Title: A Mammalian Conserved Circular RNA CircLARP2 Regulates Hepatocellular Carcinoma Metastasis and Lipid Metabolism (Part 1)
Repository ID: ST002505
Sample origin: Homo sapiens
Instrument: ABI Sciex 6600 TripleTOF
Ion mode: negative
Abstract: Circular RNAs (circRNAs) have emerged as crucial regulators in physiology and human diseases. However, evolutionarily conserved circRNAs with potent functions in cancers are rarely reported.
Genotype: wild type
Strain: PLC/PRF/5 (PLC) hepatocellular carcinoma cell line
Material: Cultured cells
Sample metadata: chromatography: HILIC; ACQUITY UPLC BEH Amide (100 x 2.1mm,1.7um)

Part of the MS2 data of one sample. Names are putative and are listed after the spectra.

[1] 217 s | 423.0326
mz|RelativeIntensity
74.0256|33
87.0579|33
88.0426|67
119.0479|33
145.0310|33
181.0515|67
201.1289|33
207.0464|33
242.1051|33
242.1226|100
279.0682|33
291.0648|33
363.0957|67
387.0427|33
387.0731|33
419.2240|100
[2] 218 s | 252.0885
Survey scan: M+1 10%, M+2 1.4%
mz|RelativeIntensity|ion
43.0194|14|
44.0140|6|
74.0256|5|C2H4NO2- glycinate
88.0399|100|C3H6NO2-
102.0568|6|C4H8NO2-
106.0441|8|
107.0493|10|C7H7O-
119.0494|34|C8H7O-
134.0613|11|C8H8NO-
136.0764|22|C8H10NO-
163.0416|7|
180.0677|8|C9H10NO3- loss of C3H4O2
[3] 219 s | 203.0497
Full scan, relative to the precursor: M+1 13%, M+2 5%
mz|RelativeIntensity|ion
41.9989|8|CNO-
56.0512|6|C3H6N-
74.0256|100|C2H4NO2-
144.8720|5|
[4] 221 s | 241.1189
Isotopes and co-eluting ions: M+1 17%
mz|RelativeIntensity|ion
41.9971|15|
52.0225|6|
54.0371|12|
56.0512|9|C3H6N-
66.0353|6|C4H4N-
68.0509|6|C4H6N-
70.0287|9|C3H4NO-
74.0281|38|
82.0287|100|C4H4NO-
84.0505|6|
96.0443|6|C5H6NO-
109.0430|12|
110.0194|6|
112.0419|39|
125.0723|9|C6H9N2O-
127.0507|9|C5H7N2O2-
130.0890|15|
141.1034|65|C7H13N2O-
154.1209|6|
157.0584|9|
167.1181|15|C9H15N2O- loss of C2H2O3
168.0895|9|
169.0674|6|
169.1021|9|
169.1368|9|
197.1296|85|C10H17N2O2- loss of CO2
[5] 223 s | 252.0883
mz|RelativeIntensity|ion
43.0176|9|
44.0159|15|
74.0244|18|C2H4NO2-
88.0413|100|C3H6NO2-
93.0332|4|
102.0526|6|
106.0413|4|
107.0522|10|
119.0509|39|C8H7O-
134.0613|6|C8H8NO-
136.0765|28|C8H10NO-
163.0362|8|
180.0677|11|C9H10NO3- loss of C3H4O2
197.9590|4|
[6] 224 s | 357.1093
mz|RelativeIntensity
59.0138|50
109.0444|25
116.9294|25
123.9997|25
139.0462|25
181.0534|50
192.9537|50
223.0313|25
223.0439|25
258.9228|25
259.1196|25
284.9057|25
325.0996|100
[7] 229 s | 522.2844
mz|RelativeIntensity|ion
78.9616|6|
152.9943|100|
171.0114|7|
435.2526|40|C21H40O7P- loss of C3H5NO2
522.2891|6|C24H45NO9P- precursor
[8] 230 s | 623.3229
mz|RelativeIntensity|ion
152.9960|100|C3H6O5P-
187.0330|15|
199.0261|15|C8H7O6-
201.0273|15|
241.0110|30|C6H10O8P-
307.2667|45|
315.0419|45|C16H12O5P-
316.0428|15|
333.0522|15|C16H14O6P-
433.0918|15|
549.2627|15|
557.2775|15|
593.2599|30|
621.3374|15|
[9] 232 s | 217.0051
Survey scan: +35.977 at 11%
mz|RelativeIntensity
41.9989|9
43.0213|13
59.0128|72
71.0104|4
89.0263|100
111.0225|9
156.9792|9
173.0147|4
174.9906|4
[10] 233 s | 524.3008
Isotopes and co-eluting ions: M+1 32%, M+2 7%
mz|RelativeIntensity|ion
78.9592|13|O3P-
152.9943|100|
283.2621|4|C18H35O2-
437.2661|81|C21H42O7P- loss of C3H5NO2
524.2982|7|C24H47NO9P- precursor
[11] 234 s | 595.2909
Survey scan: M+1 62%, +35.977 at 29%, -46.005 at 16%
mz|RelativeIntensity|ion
78.9579|25|O3P-
152.9908|100|
240.9956|25|C2H10O11P-
241.0218|25|
279.2324|100|C18H31O2-
315.0418|50|C16H12O5P-
333.0470|25|
546.2633|25|C26H43O10P-•
546.2994|25|
560.2102|25|
583.3524|25|
583.3727|100|
[12] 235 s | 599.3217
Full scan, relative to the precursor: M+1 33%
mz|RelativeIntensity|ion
78.9604|1|
152.9977|24|
153.0342|1|
223.0060|2|
241.0131|3|
282.2554|1|
283.2620|5|C18H35O2-
315.0443|5|
333.0521|1|
435.2525|1|C21H40O7P-
437.2570|1|C24H37O7-
512.2924|1|
543.3051|1|
583.3897|1|
586.3155|1|
597.4254|2|
599.3193|100|C27H52O12P- precursor
[13] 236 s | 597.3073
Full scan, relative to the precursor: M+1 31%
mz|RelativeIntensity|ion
78.9579|2|O3P-
152.9977|23|
153.9377|1|
171.0003|2|
223.0039|2|
241.0131|6|
259.0290|2|
281.2483|5|C18H33O2-
281.2695|1|
315.0443|10|
316.0502|1|
333.0547|2|
423.2469|1|
433.2145|1|C24H34O5P-
433.2320|1|
595.3973|1|
595.4761|1|
597.3086|100|C27H50O12P- precursor
[14] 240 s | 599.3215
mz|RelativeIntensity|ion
152.9943|4|
241.0110|4|C6H10O8P-
283.2645|5|C18H35O2-
315.0494|4|
419.2586|4|C21H40O6P-
599.3230|100|C27H52O12P- precursor
[15] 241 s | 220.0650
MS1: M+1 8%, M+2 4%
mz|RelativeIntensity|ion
84.0467|4|C4H6NO-
89.0064|29|C3H5OS-
91.0221|100|C3H7OS-
[16] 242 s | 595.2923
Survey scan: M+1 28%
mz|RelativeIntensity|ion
152.9961|82|C3H6O5P-
241.0111|33|C6H10O8P-
241.0199|33|
279.2303|100|
315.0521|82|C16H11O7-
371.2189|16|C16H36O7P-
415.2205|49|
415.2462|33|
456.2193|16|
456.2463|33|
486.2669|33|
530.2708|16|
530.2934|16|
535.2427|16|
[17] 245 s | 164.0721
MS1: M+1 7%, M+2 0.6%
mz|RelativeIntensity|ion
72.0085|46|C2H2NO2- loss of C7H8
77.0406|12|C6H5- loss of C3H5NO2
91.0555|5|C7H7- loss of C2H3NO2
103.0558|100|C8H7- loss of CH3NO2
147.0465|20|
[18] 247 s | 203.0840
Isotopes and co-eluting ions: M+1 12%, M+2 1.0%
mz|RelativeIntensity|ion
74.0232|22|
116.0513|100|C8H6N- loss of C3H5NO2
142.0647|19|

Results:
1 (423.0326): No annotation.
2 (252.0885): [M-H]-, C12H15NO5, C(O)(=NC(Cc1ccc(O)cc1)C(=O)O)C(C)O, N-Lactoyl-tyrosine (N-Lac-Tyr) [level 2]
3 (203.0497): C7H11N2O3S-; most likely C7H12N2O3S as [M-H]-. No structure assigned. Likely class: Carboxylic acids and derivatives.
Chance of each structure for C7H12N2O3S [M-H]-: O=C(O)CNC(=O)C1CCSCN1 (in silico) 13%; 2-[(2-methyl-1,3-thiazolidine-4-carbonyl)amino]acetic acid, CC1NC(C(=O)NCC(=O)O)CS1 6%; other 81%
4 (241.1189): C11H17N2O4-; most likely C11H18N2O4 as [M-H]-. No structure assigned.
5 (252.0883): Formula C12H15NO5, ion [M-H]-. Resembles N-Lactoyl-tyrosine (N-Lac-Tyr) (CC(O)C(O)=NC(Cc1ccc(O)cc1)C(=O)O) but not peak for peak; possibly an isomer.
6 (357.1093): Unknown.
7 (522.2844): Lipid LPS 18:1 (C24H46NO9P, [M-H]-), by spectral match.
8 (623.3229): lysophosphatidylinositol; LPI 20:2; C29H53O12P; [M-H]-.
9 (217.0051): Unknown.
10 (524.3008): [M-H]- of LPS 18:0, C24H48NO9P; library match, given at the level the spectrum supports.
11 (595.2909): The ion is C27H48O12P-. Likely class: Glycerophospholipids.
12 (599.3217): Level 3: LPI 18:0 | C27H53O12P | [M-H]-.
13 (597.3073): LPI 18:1, C27H51O12P, [M-H]-; lysophosphatidylinositol by its class-specific fragments.
14 (599.3215): lysophosphatidylinositol; LPI 18:0; C27H53O12P; [M-H]-. The spectrum gives chain length, not branching or attachment site.
15 (220.0650): C8H14NO4S-; most likely C8H15NO4S as [M-H]-. No structure assigned.
Chance of each structure for C8H15NO4S [M-H]-: N-Acetyl-S- (3-hydroxypropyl)-cysteine, CC(=O)NC(CSCCCO)C(=O)O 45%; N-Acetyl-S-(2-hydroxypropyl)-cysteine, CC(=O)NC(CSCC(C)O)C(=O)O 19%; other 36%
16 (595.2923): lysophosphatidylinositol; LPI 18:2; C27H49O12P; [M-H]-.
17 (164.0721): The ion is C9H10NO2-.
18 (203.0840): Neutral formula C11H12N2O2 ([M-H]-); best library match Tryptophan, SMILES NC(Cc1c[nH]c2ccccc12)C(=O)O.
